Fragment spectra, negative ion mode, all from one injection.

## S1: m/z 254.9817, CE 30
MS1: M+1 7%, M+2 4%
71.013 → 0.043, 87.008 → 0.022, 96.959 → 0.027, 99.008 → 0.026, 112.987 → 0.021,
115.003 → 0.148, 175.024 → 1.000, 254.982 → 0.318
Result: Ion C6H7O9S-, likely [M-H]- of C6H8O9S; structure open. tR 1.4 min.
Structure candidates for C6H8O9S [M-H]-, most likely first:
- ascorbic acid 2-sulfate, O=C1OC(C(O)CO)C(O)=C1OS(=O)(=O)O 26%
- Ascorbic acid 3-sulfate, O=C1OC(C(O)CO)C(OS(=O)(=O)O)=C1O 8%
- none of these 66%
Peak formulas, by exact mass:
- 71.013 = C3H3O2- loss of C3H4O7S
- 115.003 = C4H3O4- loss of C2H4O5S
- 175.024 = C6H7O6- loss of SO3
- 254.982 = precursor

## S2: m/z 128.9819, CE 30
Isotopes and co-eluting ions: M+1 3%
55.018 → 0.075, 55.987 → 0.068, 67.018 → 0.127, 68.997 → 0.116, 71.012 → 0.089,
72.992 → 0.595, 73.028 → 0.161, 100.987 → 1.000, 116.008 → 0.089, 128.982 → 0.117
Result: The ion is C4HO5-. tR 1.4 min.
Peak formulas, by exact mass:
- 72.992 = C2HO3- loss of C2O2
- 100.987 = C3HO4- loss of CO
- 128.982 = precursor

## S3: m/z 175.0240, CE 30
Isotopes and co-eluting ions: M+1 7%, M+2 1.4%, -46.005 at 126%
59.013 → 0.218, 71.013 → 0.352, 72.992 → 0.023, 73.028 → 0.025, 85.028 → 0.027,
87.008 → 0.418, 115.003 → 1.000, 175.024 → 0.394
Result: [M-H]-, C6H8O6, O=C1OC(C(O)CO)C(O)=C1O, Ascorbic acid [level 2] The spectrum does not separate it from OCC(O)c1oc(O)c(O)c1O. May be an in-source fragment of S1. tR 1.4 min.
Peak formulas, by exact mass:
- 59.013 = C2H3O2- loss of C4H4O4
- 71.013 = C3H3O2- loss of C3H4O4
- 72.992 = C2HO3- loss of C4H6O3
- 73.028 = C3H5O2- loss of C3H2O4
- 85.028 = C4H5O2- loss of C2H2O4
- 87.008 = C3H3O3- loss of C3H4O3
- 115.003 = C4H3O4- loss of C2H4O2
- 175.024 = precursor

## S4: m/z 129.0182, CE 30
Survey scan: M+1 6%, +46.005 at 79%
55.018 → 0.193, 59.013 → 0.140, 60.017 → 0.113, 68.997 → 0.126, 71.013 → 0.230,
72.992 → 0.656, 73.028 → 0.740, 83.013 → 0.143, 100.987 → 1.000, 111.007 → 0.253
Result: The ion is C5H5O4-. tR 1.4 min.
Peak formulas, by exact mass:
- 55.018 = C3H3O- loss of C2H2O3
- 59.013 = C2H3O2- loss of C3H2O2
- 68.997 = C3HO2- loss of C2H4O2
- 71.013 = C3H3O2- loss of C2H2O2
- 72.992 = C2HO3- loss of C3H4O
- 73.028 = C3H5O2- loss of C2O2
- 83.013 = C4H3O2- loss of CH2O2
- 100.987 = C3HO4- loss of C2H4
- 111.007 = C5H3O3- loss of H2O

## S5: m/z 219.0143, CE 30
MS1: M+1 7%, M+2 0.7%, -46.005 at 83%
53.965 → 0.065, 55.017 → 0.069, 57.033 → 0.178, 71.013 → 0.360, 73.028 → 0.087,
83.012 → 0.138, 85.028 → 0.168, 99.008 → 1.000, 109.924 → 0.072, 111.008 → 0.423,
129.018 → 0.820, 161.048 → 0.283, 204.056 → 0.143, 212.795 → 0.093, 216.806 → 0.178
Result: The ion is C7H7O8-. tR 1.4 min.
Peak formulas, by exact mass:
- 55.017 = C3H3O- loss of C4H4O7
- 57.033 = C3H5O- loss of C4H2O7
- 71.013 = C3H3O2- loss of C4H4O6
- 73.028 = C3H5O2- loss of C4H2O6
- 83.012 = C4H3O2- loss of C3H4O6
- 85.028 = C4H5O2- loss of C3H2O6
- 99.008 = C4H3O3- loss of C3H4O5
- 111.008 = C5H3O3- loss of C2H4O5
- 129.018 = C5H5O4- loss of C2H2O4

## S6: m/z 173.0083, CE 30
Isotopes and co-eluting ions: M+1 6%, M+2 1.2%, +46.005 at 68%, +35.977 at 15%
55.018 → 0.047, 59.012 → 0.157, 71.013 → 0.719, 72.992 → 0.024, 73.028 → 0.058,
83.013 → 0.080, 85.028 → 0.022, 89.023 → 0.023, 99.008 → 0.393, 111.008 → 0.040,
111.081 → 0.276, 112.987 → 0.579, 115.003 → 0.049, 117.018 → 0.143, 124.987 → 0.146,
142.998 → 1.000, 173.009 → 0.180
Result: Dehydroascorbic acid, C6H6O6, [M-H]-, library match (level 2). SMILES C1(=O)OC(C(O)CO)C(=O)C1=O. tR 1.4 min.
Peak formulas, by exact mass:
- 55.018 = C3H3O- loss of C3H2O5
- 59.012 = C2H3O2- acetate or sugar cross-ring ion
- 71.013 = C3H3O2- loss of C3H2O4
- 72.992 = C2HO3- loss of C4H4O3
- 73.028 = C3H5O2- loss of C3O4
- 83.013 = C4H3O2- loss of C2H2O4
- 85.028 = C4H5O2- loss of C2O4
- 99.008 = C4H3O3- loss of C2H2O3
- 111.008 = C5H3O3- loss of CH2O3
- 112.987 = C4HO4- from *C1OC(=O)C(=O)C1=O
- 115.003 = C4H3O4- loss of C2H2O2
- 142.998 = C5H3O5- loss of CH2O
- 173.009 = precursor

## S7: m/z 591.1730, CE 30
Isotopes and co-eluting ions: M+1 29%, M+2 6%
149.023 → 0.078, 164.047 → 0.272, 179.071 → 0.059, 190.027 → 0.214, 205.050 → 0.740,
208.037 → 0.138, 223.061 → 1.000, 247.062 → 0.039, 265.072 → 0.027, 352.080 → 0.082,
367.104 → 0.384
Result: The ion is C28H31O14-. Class: Cinnamic acids and derivatives. tR 1.4 min.
Peak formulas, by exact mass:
- 149.023 = C8H5O3-
- 164.047 = C9H8O3-•
- 179.071 = C10H11O3-
- 190.027 = C10H6O4-•
- 205.050 = C11H9O4-
- 208.037 = C10H8O5-•
- 223.061 = C11H11O5-

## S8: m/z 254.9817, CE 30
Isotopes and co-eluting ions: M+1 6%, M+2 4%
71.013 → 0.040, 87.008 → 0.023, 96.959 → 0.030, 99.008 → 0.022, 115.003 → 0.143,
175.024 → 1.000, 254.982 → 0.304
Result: Ion C6H7O9S-, likely [M-H]- of C6H8O9S; structure open. tR 1.5 min.
Structure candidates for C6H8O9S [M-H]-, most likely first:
- ascorbic acid 2-sulfate, O=C1OC(C(O)CO)C(O)=C1OS(=O)(=O)O 26%
- Ascorbic acid 3-sulfate, O=C1OC(C(O)CO)C(OS(=O)(=O)O)=C1O 8%
- none of these 66%
Peak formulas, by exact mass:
- 115.003 = C4H3O4- loss of C2H4O5S
- 175.024 = C6H7O6- loss of SO3
- 254.982 = precursor

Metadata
Organism: Arabidopsis thaliana
Instrument: Thermo Q Exactive HF hybrid Orbitrap
Method: HILIC amide, negative mode
Material: plant tissue
Study: Arabidopsis Nit1 knockout metabolomics
